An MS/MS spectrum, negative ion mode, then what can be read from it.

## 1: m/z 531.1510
59.014 (100, C2H3O2-), 61.988 (9), 71.014 (12, C3H3O2-), 85.029 (5, C4H5O2-), 101.024 (6, C4H5O3-), 135.045 (7, C8H7O2-), 137.024 (12, C7H5O3-), 177.019 (7, C9H5O4-), 265.087 (12, C17H13O3-), 293.082 (16, C18H13O4-), 297.113 (5), 325.106 (11), 353.103 (50, C20H17O6- (loss of C6H10O6)), 368.125 (32), 383.150 (99, C22H23O6- (loss of C4H4O6)), 384.154 (6), 391.977 (5), 487.233 (13)
Call: Composition C26H27O12-; not identified further. Collision energy 27.5.

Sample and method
Organism listed for the study: Adiantum capillus-veneris
Mass spectrometer: Q Exactive
Project: Reference metabolome of Adiantum capillus-veneris, several tissues, redundant spectra removed
